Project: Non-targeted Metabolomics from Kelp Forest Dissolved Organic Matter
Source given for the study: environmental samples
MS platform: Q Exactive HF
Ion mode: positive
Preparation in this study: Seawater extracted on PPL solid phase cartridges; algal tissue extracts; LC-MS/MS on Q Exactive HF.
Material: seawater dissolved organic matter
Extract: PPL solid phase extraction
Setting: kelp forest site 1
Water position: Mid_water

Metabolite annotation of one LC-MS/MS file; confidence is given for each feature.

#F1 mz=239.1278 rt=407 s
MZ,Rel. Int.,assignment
83.0497,55,C5H7O+ (loss of C8H12O3)
85.0290,13,C4H5O2+ (loss of C9H14O2)
109.1015,25,C8H13+ (loss of C5H6O4)
119.0855,12,C9H11+ (loss of C4H8O4)
133.1014,12,C10H13+ (loss of C3H6O4)
139.0755,18,C8H11O2+ (loss of C5H8O2)
151.1119,22,C10H15O+ (loss of C3H4O3)
153.0910,22,C9H13O2+ (loss of C4H6O2)
179.1068,52,C11H15O2+ (loss of C2H4O2)
181.0858,19,C10H13O3+ (loss of C3H6O)
193.1215,16,
197.1171,100,C11H17O3+ (loss of C2H2O)
221.1158,14,
239.1268,49,C13H19O4+ (precursor)
Annotation?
C13H19O4+; most likely C13H18O4 as [M+H]+. No structure assigned.

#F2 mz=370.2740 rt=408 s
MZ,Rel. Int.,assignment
57.0705,3,C4H9+
74.0971,30,C4H12N+
93.0703,3,C7H9+
105.0702,3,C8H9+
112.1125,15,C7H14N+
119.0857,3,C9H11+
138.1277,5,C9H16N+
145.1019,5,C11H13+
157.1016,2,C12H13+
159.1170,3,C12H15+
164.1439,3,C11H18N+
178.1591,3,C12H20N+ (loss of C12H16O2)
218.0139,4,
370.2740,100,C24H36NO2+ (precursor)
What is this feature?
The ion is C24H36NO2+.

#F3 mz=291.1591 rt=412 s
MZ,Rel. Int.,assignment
157.1012,47,C12H13+ (loss of C5H10O4)
171.1172,52,C13H15+ (loss of C4H8O4)
175.1116,36,C12H15O+ (loss of C5H8O3)
185.0959,37,C13H13O+ (loss of C4H10O3)
189.0906,37,C12H13O2+ (loss of C5H10O2)
203.1068,38,C13H15O2+ (loss of C4H8O2)
213.1271,36,C15H17O+ (loss of C2H6O3)
217.1218,39,
231.1004,56,
231.1386,49,C15H19O2+ (loss of C2H4O2)
245.1181,38,C15H17O3+ (loss of C2H6O)
245.1542,65,C16H21O2+ (loss of CH2O2)
273.1488,41,C17H21O3+ (loss of H2O)
291.1594,100,C17H23O4+ (precursor)
What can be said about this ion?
The ion is C17H23O4+.

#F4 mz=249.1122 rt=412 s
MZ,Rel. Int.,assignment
119.0858,74,C9H11+ (loss of C5H6O4)
133.1014,73,C10H13+ (loss of C4H4O4)
147.0806,59,C10H11O+ (loss of C4H6O3)
147.1170,62,C11H15+ (loss of C3H2O4)
161.0963,95,C11H13O+ (loss of C3H4O3)
165.0549,62,C9H9O3+ (loss of C5H8O)
175.0754,63,C11H11O2+ (loss of C3H6O2)
175.1120,92,C12H15O+ (loss of C2H2O3)
189.0909,100,C12H13O2+ (loss of C2H4O2)
189.1274,85,
203.1069,67,C13H15O2+ (loss of CH2O2)
203.1431,69,
231.1379,68,
249.1129,85,C14H17O4+ (precursor)
Best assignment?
The ion is C14H17O4+.

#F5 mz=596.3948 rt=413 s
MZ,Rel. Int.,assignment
57.0705,2,C4H9+
74.0970,20,C4H12N+
119.0858,3,C9H11+
121.1010,2,C9H13+
144.0656,3,C6H10NO3+
145.1015,2,C11H13+
146.0968,2,C10H12N+
161.1197,2,
162.1274,7,C11H16N+
188.1434,2,C13H18N+
303.3409,2,
560.3734,2,C36H50NO4+ (loss of 2 H2O)
578.3844,23,C36H52NO5+ (loss of H2O)
596.3947,100,C36H54NO6+ (precursor)
Which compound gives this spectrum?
The ion is C36H54NO6+.

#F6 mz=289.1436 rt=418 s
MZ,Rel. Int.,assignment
159.1169,16,C12H15+ (loss of C5H6O4)
161.0598,100,C10H9O2+ (loss of C7H12O2)
173.0597,20,C11H9O2+ (loss of C6H12O2)
173.0959,19,C12H13O+ (loss of C5H8O3)
183.1166,16,C14H15+ (loss of C3H6O4)
187.0754,31,C12H11O2+ (loss of C5H10O2)
187.1118,19,C13H15O+ (loss of C4H6O3)
201.0912,17,C13H13O2+ (loss of C4H8O2)
201.1273,18,C14H17O+ (loss of C3H4O3)
215.1058,19,
229.0848,16,
229.1227,28,C15H17O2+ (loss of C2H4O2)
243.1377,30,C16H19O2+ (loss of CH2O2)
289.1435,48,C17H21O4+ (precursor)
Annotation?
The ion is C17H21O4+.

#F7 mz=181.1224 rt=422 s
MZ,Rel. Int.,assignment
81.0704,3,C6H9+ (loss of C5H8O2)
93.0704,7,C7H9+ (loss of C4H8O2)
95.0860,9,C7H11+ (loss of C4H6O2)
107.0859,17,C8H11+ (loss of C3H6O2)
121.0652,2,C8H9O+ (loss of C3H8O)
121.1014,12,C9H13+ (loss of C2H4O2)
123.0806,3,C8H11O+ (loss of C3H6O)
125.0599,3,C7H9O2+ (loss of C4H8)
135.1169,32,C10H15+ (loss of CH2O2)
139.0754,6,C8H11O2+ (loss of C3H6)
145.1013,8,C11H13+ (loss of 2 H2O)
153.1273,2,C10H17O+ (loss of CO)
163.1118,24,C11H15O+ (loss of H2O)
181.1223,100,C11H17O2+ (precursor)
What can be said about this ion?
C11H16O2, seen as [M+H]+. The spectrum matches Dihydroactinidiolide, CC1(C)CCCC2(C)OC(=O)C=C12 (MSI level 2).

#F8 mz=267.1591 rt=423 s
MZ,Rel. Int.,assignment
93.0704,25,C7H9+ (loss of C8H14O4)
97.0654,37,C6H9O+ (loss of C9H14O3)
133.1017,24,C10H13+ (loss of C5H10O4)
139.0751,24,C8H11O2+ (loss of C7H12O2)
151.0757,23,C9H11O2+ (loss of C6H12O2)
151.1120,20,C10H15O+ (loss of C5H8O3)
161.0963,20,C11H13O+ (loss of C4H10O3)
165.0912,52,C10H13O2+ (loss of C5H10O2)
189.1274,33,C13H17O+ (loss of C2H6O3)
193.1220,25,C12H17O2+ (loss of C3H6O2)
207.1380,100,C13H19O2+ (loss of C2H4O2)
217.1224,42,C14H17O2+ (loss of CH6O2)
235.1328,70,C14H19O3+ (loss of CH4O)
267.1622,22,C15H23O4+ (precursor)
Which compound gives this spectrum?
The ion is C15H23O4+.

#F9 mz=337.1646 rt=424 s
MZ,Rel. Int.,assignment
97.0290,45,C5H5O2+
119.0856,18,C9H11+
151.0756,52,C9H11O2+ (loss of C9H14O4)
157.1009,17,C12H13+ (loss of C6H12O6)
171.1169,21,C13H15+ (loss of C5H10O6)
175.1118,20,C12H15O+ (loss of C6H10O5)
189.0915,18,C12H13O2+ (loss of C6H12O4)
189.1271,27,C13H17O+ (loss of C5H8O5)
199.1121,17,C14H15O+ (loss of C4H10O5)
203.1069,19,C13H15O2+ (loss of C5H10O4)
207.1379,23,C13H19O2+ (loss of C5H6O4)
217.1225,25,C14H17O2+ (loss of C4H8O4)
235.1327,100,C14H19O3+ (loss of C4H6O3)
259.1337,18,C16H19O3+ (loss of C2H6O3)
Which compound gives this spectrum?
The ion is C18H25O6+.

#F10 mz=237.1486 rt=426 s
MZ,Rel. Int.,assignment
107.0859,12,C8H11+ (loss of C6H10O3)
119.0860,14,C9H11+ (loss of C5H10O3)
121.1014,9,C9H13+ (loss of C5H8O3)
131.0858,24,C10H11+ (loss of C4H10O3)
135.0807,12,C9H11O+ (loss of C5H10O2)
145.1013,28,C11H13+ (loss of C3H8O3)
149.0964,13,C10H13O+ (loss of C4H8O2)
163.0755,11,C10H11O2+ (loss of C4H10O)
163.1122,10,C11H15O+ (loss of C3H6O2)
173.1327,88,C13H17+ (loss of CH2O2 + H2O)
177.0913,20,C11H13O2+ (loss of C3H8O)
177.1271,11,C12H17O+ (loss of C2H4O2)
191.1432,23,C13H19O+ (loss of CH2O2)
219.1381,100,C14H19O2+ (loss of H2O)
Best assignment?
C14H21O3+; most likely C14H20O3 as [M+H]+. No structure assigned.

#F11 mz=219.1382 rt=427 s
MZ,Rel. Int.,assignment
105.0703,19,C8H9+ (loss of C6H10O2)
119.0860,23,C9H11+ (loss of C5H8O2)
131.0857,50,C10H11+ (loss of C4H8O2)
145.1013,60,C11H13+ (loss of C3H6O2)
149.0963,19,C10H13O+ (loss of C4H6O)
159.0806,36,C11H11O+ (loss of C3H8O)
159.1169,48,C12H15+ (loss of C2H4O2)
173.0967,23,C12H13O+ (loss of C2H6O)
173.1326,100,C13H17+ (loss of CH2O2)
177.0916,18,C11H13O2+ (loss of C3H6)
191.1430,16,C13H19O+ (loss of CO)
201.0916,18,
201.1273,16,C14H17O+ (loss of H2O)
219.1378,82,C14H19O2+ (precursor)
Which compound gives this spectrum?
The ion is C14H19O2+.

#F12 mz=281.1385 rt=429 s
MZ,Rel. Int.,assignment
97.0653,12,C6H9O+ (loss of C9H12O4)
119.0857,8,C9H11+ (loss of C6H10O5)
133.1010,9,C10H13+ (loss of C5H8O5)
141.0549,8,C7H9O3+ (loss of C8H12O2)
147.0802,7,C10H11O+ (loss of C5H10O4)
147.1167,8,C11H15+ (loss of C4H6O5)
151.0759,9,C9H11O2+ (loss of C6H10O3)
153.0547,100,C8H9O3+ (loss of C7H12O2)
161.0964,13,C11H13O+ (loss of C4H8O4)
175.1118,12,C12H15O+ (loss of C3H6O4)
189.0917,11,C12H13O2+ (loss of C3H8O3)
203.1064,13,C13H15O2+ (loss of C2H6O3)
221.1165,18,
249.1120,17,C14H17O4+ (loss of CH4O)
Best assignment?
The ion is C15H21O5+.

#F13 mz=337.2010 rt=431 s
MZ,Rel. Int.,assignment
97.0289,51,C5H5O2+
107.0856,14,C8H11+
133.1015,15,C10H13+
151.0756,53,C9H11O2+ (loss of C10H18O3)
161.0962,18,C11H13O+ (loss of C8H16O4)
175.1117,15,C12H15O+ (loss of C7H14O4)
189.1272,21,C13H17O+ (loss of C6H12O4)
203.1071,13,C13H15O2+ (loss of C6H14O3)
207.1385,22,C13H19O2+ (loss of C6H10O3)
217.1220,23,C14H17O2+ (loss of C5H12O3)
231.1385,17,C15H19O2+ (loss of C4H10O3)
235.1328,100,C14H19O3+ (loss of C5H10O2)
259.1332,16,C16H19O3+ (loss of C3H10O2)
337.2029,53,C19H29O5+ (precursor)
Identity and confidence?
The ion is C19H29O5+.

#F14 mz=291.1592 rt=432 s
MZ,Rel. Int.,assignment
157.1013,76,C12H13+ (loss of C5H10O4)
171.0808,47,C12H11O+ (loss of C5H12O3)
171.1168,56,C13H15+ (loss of C4H8O4)
185.1329,51,C14H17+ (loss of C3H6O4)
189.0910,57,C12H13O2+ (loss of C5H10O2)
203.1073,69,C13H15O2+ (loss of C4H8O2)
213.0917,51,C14H13O2+ (loss of C3H10O2)
213.1270,50,C15H17O+ (loss of C2H6O3)
217.1224,60,C14H17O2+ (loss of C3H6O2)
231.1009,70,
231.1381,82,C15H19O2+ (loss of C2H4O2)
245.1543,54,C16H21O2+ (loss of CH2O2)
273.1481,58,
291.1583,100,C17H23O4+ (precursor)
What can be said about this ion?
The ion is C17H23O4+.

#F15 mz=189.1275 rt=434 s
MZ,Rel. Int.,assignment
105.0701,14,C8H9+ (loss of C5H8O)
119.0857,15,C9H11+ (loss of C4H6O)
129.0698,5,C10H9+ (loss of C3H8O)
133.1013,12,C10H13+ (loss of C3H4O)
143.0857,12,C11H11+ (loss of C2H6O)
145.1010,6,C11H13+ (loss of C2H4O)
147.0803,17,C10H11O+ (loss of C3H6)
147.1172,8,C11H15+ (loss of C2H2O)
161.0601,5,
161.0962,20,C11H13O+ (loss of C2H4)
161.1328,7,C12H17+ (loss of CO)
171.1167,7,C13H15+ (loss of H2O)
174.1039,16,C12H14O+•
189.1275,100,C13H17O+ (precursor)
Which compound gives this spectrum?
The ion is C13H17O+.

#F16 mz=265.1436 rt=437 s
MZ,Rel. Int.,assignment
109.0654,49,C7H9O+ (loss of C8H12O3)
119.0859,31,C9H11+ (loss of C6H10O4)
133.1018,33,C10H13+ (loss of C5H8O4)
145.1012,53,C11H13+ (loss of C4H8O4)
151.0755,100,C9H11O2+ (loss of C6H10O2)
159.1170,46,C12H15+ (loss of C3H6O4)
163.0751,31,C10H11O2+ (loss of C5H10O2)
173.0961,35,C12H13O+ (loss of C3H8O3)
187.1122,57,C13H15O+ (loss of C2H6O3)
191.1069,41,C12H15O2+ (loss of C3H6O2)
205.1224,85,C13H17O2+ (loss of C2H4O2)
219.1376,56,C14H19O2+ (loss of CH2O2)
233.1174,45,C14H17O3+ (loss of CH4O)
265.1457,43,C15H21O4+ (precursor)
Annotation?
The ion is C15H21O4+.

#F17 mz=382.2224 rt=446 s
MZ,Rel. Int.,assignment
57.0706,17,C4H9+
74.0970,100,
81.0706,9,C6H9+
125.0598,9,C7H9O2+
147.1171,9,C11H15+
195.1375,8,C12H19O2+ (loss of C8H13NO4)
217.9137,10,
245.1176,9,
273.1852,13,C18H25O2+ (loss of C2H7NO4)
291.1961,16,C18H27O3+ (loss of C2H5NO3)
301.1791,21,
319.1920,17,C19H27O4+ (loss of CH5NO2)
347.1859,53,C20H27O5+ (loss of H2O + NH3)
365.1979,20,C20H29O6+ (loss of NH3)
What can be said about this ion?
The ion is C20H32NO6+.

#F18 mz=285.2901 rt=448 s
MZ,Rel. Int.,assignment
55.9349,3,
95.0863,4,
113.9641,7,
159.9692,8,
169.1015,3,
183.1171,4,
183.1747,5,C12H23O+ (loss of C5H14N2)
197.1321,4,
211.1122,4,
211.1481,3,
225.1282,5,
239.1425,3,
240.2323,100,C15H30NO+ (loss of C2H7N)
285.2902,29,C17H37N2O+ (precursor)
Best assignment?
C17H37N2O+; most likely C17H36N2O as [M+H]+. No structure assigned.

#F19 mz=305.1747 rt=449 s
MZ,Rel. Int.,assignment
121.0648,36,C8H9O+ (loss of C10H16O3)
147.0806,41,C10H11O+ (loss of C8H14O3)
157.1011,47,C12H13+ (loss of C6H12O4)
171.1169,47,C13H15+ (loss of C5H10O4)
173.0959,51,C12H13O+ (loss of C6H12O3)
185.0960,55,C13H13O+ (loss of C5H12O3)
185.1322,34,C14H17+ (loss of C4H8O4)
199.1120,46,C14H15O+ (loss of C4H10O3)
203.1071,42,C13H15O2+ (loss of C5H10O2)
245.1170,43,C15H17O3+ (loss of C3H8O)
245.1537,40,C16H21O2+ (loss of C2H4O2)
259.1698,41,C17H23O2+ (loss of CH2O2)
287.1645,37,C18H23O3+ (loss of H2O)
305.1741,100,C18H25O4+ (precursor)
Annotation?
The ion is C18H25O4+.

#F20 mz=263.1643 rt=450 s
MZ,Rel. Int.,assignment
119.0856,29,C9H11+ (loss of C7H12O3)
147.0806,27,C10H11O+ (loss of C6H12O2)
157.1013,28,C12H13+ (loss of C4H10O3)
159.1169,21,C12H15+ (loss of C4H8O3)
161.0963,33,C11H13O+ (loss of C5H10O2)
175.1117,28,C12H15O+ (loss of C4H8O2)
189.0909,49,C12H13O2+ (loss of C4H10O)
189.1267,19,
203.0719,19,
203.1068,61,C13H15O2+ (loss of C3H8O)
203.1422,26,
217.1222,23,C14H17O2+ (loss of C2H6O)
245.1532,19,
263.1647,100,C16H23O3+ (precursor)
What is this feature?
The ion is C16H23O3+.

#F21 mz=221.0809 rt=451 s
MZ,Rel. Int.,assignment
105.0705,17,C8H9+ (loss of C4H4O4)
119.0858,30,C9H11+ (loss of C3H2O4)
133.1014,22,C10H13+ (loss of C2O4)
147.0809,18,C10H11O+ (loss of C2H2O3)
147.1168,13,
161.0601,17,C10H9O2+ (loss of C2H4O2)
161.0965,22,
161.1329,17,
175.0753,13,C11H11O2+ (loss of CH2O2)
175.1117,12,
193.0860,14,C11H13O3+ (loss of CO)
203.0706,29,C12H11O3+ (loss of H2O)
203.1064,12,
221.0806,100,C12H13O4+ (precursor)
What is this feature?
The ion is C12H13O4+.

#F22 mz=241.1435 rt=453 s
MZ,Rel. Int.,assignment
69.0705,18,C5H9+ (loss of C8H12O4)
93.0704,18,C7H9+ (loss of C6H12O4)
107.0859,43,C8H11+ (loss of C5H10O4)
119.0858,27,C9H11+ (loss of C4H10O4)
121.1014,100,C9H13+ (loss of C4H8O4)
123.0808,20,C8H11O+ (loss of C5H10O3)
125.0962,44,C8H13O+ (loss of C5H8O3)
135.1170,99,C10H15+ (loss of C3H6O4)
145.1014,21,C11H13+ (loss of C2H8O4)
163.1118,51,C11H15O+ (loss of C2H6O3)
177.1275,24,C12H17O+ (loss of CH2O2 + H2O)
181.1221,25,C11H17O2+ (loss of C2H4O2)
205.1222,31,C13H17O2+ (loss of 2 H2O)
223.1323,23,
What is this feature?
C13H21O4+; most likely C13H20O4 as [M+H]+. No structure assigned.

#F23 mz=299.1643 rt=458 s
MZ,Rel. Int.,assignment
119.0863,22,C9H11+ (loss of C10H12O3)
143.0859,25,C11H11+ (loss of C8H12O3)
157.1016,22,C12H13+ (loss of C7H10O3)
169.1014,26,C13H13+ (loss of C6H10O3)
183.1169,22,C14H15+ (loss of C5H8O3)
197.1332,22,C15H17+ (loss of C4H6O3)
211.1120,30,C15H15O+ (loss of C4H8O2)
218.7891,26,
225.1649,29,C17H21+ (loss of C2H2O3)
239.1069,27,C16H15O2+ (loss of C3H8O)
239.1445,33,C17H19O+ (loss of C2H4O2)
253.1594,27,C18H21O+ (loss of CH2O2)
281.1536,36,C19H21O2+ (loss of H2O)
299.1644,100,C19H23O3+ (precursor)
What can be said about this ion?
The ion is C19H23O3+.

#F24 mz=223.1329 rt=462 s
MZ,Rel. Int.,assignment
73.0655,22,C4H9O+ (loss of C9H10O2)
93.0701,19,C7H9+ (loss of C6H10O3)
95.0858,17,C7H11+ (loss of C6H8O3)
107.0859,34,C8H11+ (loss of C5H8O3)
109.0650,14,C7H9O+ (loss of C6H10O2)
121.1015,32,C9H13+ (loss of C4H6O3)
135.0803,21,C9H11O+ (loss of C4H8O2)
135.1169,54,C10H15+ (loss of C3H4O3)
145.1011,30,C11H13+ (loss of C2H6O3)
149.0959,40,C10H13O+ (loss of C3H6O2)
163.0757,20,C10H11O2+ (loss of C3H8O)
163.1117,100,C11H15O+ (loss of C2H4O2)
191.1068,65,C12H15O2+ (loss of CH4O)
195.1163,15,
Identity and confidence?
The ion is C13H19O3+.

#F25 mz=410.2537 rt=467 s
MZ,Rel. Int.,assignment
57.0706,10,C4H9+
74.0970,100,C4H12N+
95.0861,20,C7H11+
123.0806,12,C8H11O+
133.1013,12,C10H13+
140.1071,9,C8H14NO+
157.1013,11,C12H13+
161.0963,15,C11H13O+
165.0912,10,C10H13O2+
175.1113,15,C12H15O+
189.0911,10,C12H13O2+
203.1065,14,C13H15O2+
215.1425,17,
285.1839,14,
What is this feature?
The ion is C22H36NO6+.

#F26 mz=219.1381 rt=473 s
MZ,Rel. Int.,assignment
119.0856,15,C9H11+ (loss of C5H8O2)
131.0856,38,C10H11+ (loss of C4H8O2)
145.1013,37,C11H13+ (loss of C3H6O2)
159.0808,30,C11H11O+ (loss of C3H8O)
159.1170,58,C12H15+ (loss of C2H4O2)
163.0750,27,C10H11O2+ (loss of C4H8)
164.0836,22,C10H12O2+•
173.0962,23,C12H13O+ (loss of C2H6O)
173.1326,30,C13H17+ (loss of CH2O2)
177.0911,84,C11H13O2+ (loss of C3H6)
191.1064,18,C12H15O2+ (loss of C2H4)
201.0910,19,
201.1275,17,C14H17O+ (loss of H2O)
219.1378,100,C14H19O2+ (precursor)
Identity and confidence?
The ion is C14H19O2+.

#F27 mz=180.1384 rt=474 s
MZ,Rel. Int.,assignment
55.9144,1,
93.0703,1,C7H9+ (loss of C4H9NO)
107.0860,1,C8H11+ (loss of C3H7NO)
108.0809,1,
110.0605,2,C6H8NO+ (loss of C5H10)
111.0682,1,
120.0893,1,
124.0760,24,C7H10NO+ (loss of C4H8)
137.0836,23,C8H11NO+•
138.0915,2,C8H12NO+ (loss of C3H6)
180.1384,100,C11H18NO+ (precursor)
What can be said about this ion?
The ion is C11H18NO+.

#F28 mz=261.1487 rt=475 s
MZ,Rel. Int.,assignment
119.0861,13,C9H11+ (loss of C7H10O3)
131.0859,14,C10H11+ (loss of C6H10O3)
145.1012,20,C11H13+ (loss of C5H8O3)
159.0806,12,C11H11O+ (loss of C5H10O2)
159.1173,17,C12H15+ (loss of C4H6O3)
173.0964,18,C12H13O+ (loss of C4H8O2)
173.1327,23,C13H17+ (loss of C3H4O3)
187.0750,11,C12H11O2+ (loss of C4H10O)
187.1119,47,C13H15O+ (loss of C3H6O2)
201.0920,20,C13H13O2+ (loss of C3H8O)
201.1274,37,C14H17O+ (loss of C2H4O2)
215.1438,14,C15H19O+ (loss of CH2O2)
243.1388,15,C16H19O2+ (loss of H2O)
261.1495,100,C16H21O3+ (precursor)
Which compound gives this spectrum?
The ion is C16H21O3+.

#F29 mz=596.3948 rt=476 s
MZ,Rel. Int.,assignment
57.0706,2,C4H9+
74.0971,23,C4H12N+
93.0701,2,C7H9+
96.0809,2,C6H10N+
105.0705,2,C8H9+
119.0860,2,C9H11+
145.1012,2,C11H13+
162.1280,4,C11H16N+
502.3334,1,
520.3392,2,
538.3578,1,
560.3709,6,
578.3840,37,C36H52NO5+ (loss of H2O)
596.3946,100,C36H54NO6+ (precursor)
What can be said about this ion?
The ion is C36H54NO6+.

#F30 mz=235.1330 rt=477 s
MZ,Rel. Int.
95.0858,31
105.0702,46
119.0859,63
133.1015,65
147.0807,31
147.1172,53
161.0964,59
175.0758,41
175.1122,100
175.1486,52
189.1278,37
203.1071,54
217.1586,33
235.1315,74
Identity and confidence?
Not annotated.
